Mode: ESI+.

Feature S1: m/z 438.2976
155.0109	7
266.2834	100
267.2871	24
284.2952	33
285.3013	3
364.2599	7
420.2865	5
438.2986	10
[M+H]+ of LPE O-16:1, C21H44NO6P; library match, given at the level the spectrum supports. (ether lysophosphatidylethanolamine). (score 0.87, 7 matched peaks). Elutes at 6.6 min.
Assigned peaks: 155.0109 = C3H8O5P+ | 266.2834 = C18H36N+ | 284.2952 = C18H38NO+ | 364.2599 = C18H39NO4P+ | 420.2865 = C21H43NO5P+ | 438.2986 = C21H45NO6P+ precursor

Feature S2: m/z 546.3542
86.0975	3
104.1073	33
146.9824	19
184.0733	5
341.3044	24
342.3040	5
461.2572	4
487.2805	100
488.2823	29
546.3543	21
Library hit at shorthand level: LPC 18:0 | C26H54NO7P | [M+Na]+. Belongs to lysophosphatidylcholine. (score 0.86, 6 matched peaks). Elutes at 7.1 min.
Assigned peaks: 86.0975 = C5H12N+ | 104.1073 = C5H14NO+ | 146.9824 = C2H5NaO4P+ | 341.3044 = C21H41O3+ | 487.2805 = C23H45NaO7P+ | 546.3543 = C26H54NNaO7P+ precursor

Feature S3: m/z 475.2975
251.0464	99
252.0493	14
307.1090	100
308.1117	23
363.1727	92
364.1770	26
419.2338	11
Ion C28H44O4P+, likely [M+H]+ of C28H43O4P; structure open. Likely class: Organic phosphoric acids and derivatives. Confidence 0.90. Elutes at 7.8 min.
Assigned peaks: 251.0464 = C12H12O4P+ | 307.1090 = C16H20O4P+ | 363.1727 = C20H28O4P+ | 419.2338 = C24H36O4P+
Chance of each structure for C28H43O4P [M+H]+: bis(2,4-ditert-butylphenyl) hydrogen phosphate, CC(C)(C)c1ccc(OP(=O)(O)Oc2ccc(C(C)(C)C)cc2C(C)(C)C)c(C(C)(C)C)c1 (0.30) | bis(2,6-ditert-butylphenyl) hydrogen phosphate, CC(C)(C)c1cccc(C(C)(C)C)c1OP(=O)(O)Oc1c(C(C)(C)C)cccc1C(C)(C)C (0.07) | CC(C)(C)CC(C)(C)c1ccc(OP(=O)(O)Oc2ccc(C(C)(C)CC(C)(C)C)cc2)cc1 (0.04) | bis(3,5-ditert-butylphenyl) hydrogen phosphate, CC(C)(C)c1cc(OP(=O)(O)Oc2cc(C(C)(C)C)cc(C(C)(C)C)c2)cc(C(C)(C)C)c1 (0.03) | other (0.56)

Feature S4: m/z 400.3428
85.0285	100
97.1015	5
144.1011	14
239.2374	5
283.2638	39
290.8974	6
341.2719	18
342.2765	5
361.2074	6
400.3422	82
Lipid: CAR 16:0 (C23H45NO4, [M+H]+). Elutes at 6.9 min.
Assigned peaks: 85.0285 = C4H5O2+ | 97.1015 = C7H13+ | 144.1011 = C7H14NO2+ | 239.2374 = C16H31O+ | 283.2638 = C18H35O2+ | 400.3422 = C23H46NO4+ precursor

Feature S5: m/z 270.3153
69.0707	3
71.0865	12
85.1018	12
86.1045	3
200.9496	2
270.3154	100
Composition C18H40N+; not identified further. Likely class: Organonitrogen compounds. Confidence 1.00. Elutes at 7.4 min.
Assigned peaks: 69.0707 = C5H9+ | 71.0865 = C5H11+ | 85.1018 = C6H13+ | 270.3154 = C18H40N+ precursor

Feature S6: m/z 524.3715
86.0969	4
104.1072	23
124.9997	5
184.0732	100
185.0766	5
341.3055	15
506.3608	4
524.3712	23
Level 3: LPC 18:0 | C26H54NO7P | [M+H]+. Elutes at 7.0 min.
Assigned peaks: 86.0969 = C5H12N+ | 104.1072 = C5H14NO+ | 124.9997 = C2H6O4P+ | 184.0732 = C5H15NO4P+ | 341.3055 = C21H41O3+ | 506.3608 = C26H53NO6P+ | 524.3712 = C26H55NO7P+ precursor

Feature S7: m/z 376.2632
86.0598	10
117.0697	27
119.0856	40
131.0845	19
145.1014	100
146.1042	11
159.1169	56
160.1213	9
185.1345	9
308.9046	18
Composition C26H34NO+; not identified further. Confidence 0.96. Elutes at 7.5 min.
Assigned peaks: 86.0598 = C4H8NO+ | 117.0697 = C9H9+ | 119.0856 = C9H11+ | 145.1014 = C11H13+ | 159.1169 = C12H15+

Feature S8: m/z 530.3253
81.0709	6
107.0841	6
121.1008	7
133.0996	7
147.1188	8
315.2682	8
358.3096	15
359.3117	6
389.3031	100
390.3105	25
LPE 22:4, C27H48NO7P, [M+H]+; lysophosphatidylethanolamine by its class-specific fragments. Elutes at 6.7 min.
Assigned peaks: 81.0709 = C6H9+ | 121.1008 = C9H13+ | 315.2682 = C22H35O+ | 358.3096 = C24H40NO+ | 389.3031 = C25H41O3+

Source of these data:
Sample origin: Mus musculus
Mass spectrometer: impact
Preparation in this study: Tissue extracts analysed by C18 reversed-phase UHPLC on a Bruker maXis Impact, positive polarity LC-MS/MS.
Method: C18 RP-UHPLC positive maXis Impact
Material: cervix
Treatment: GBS colonization
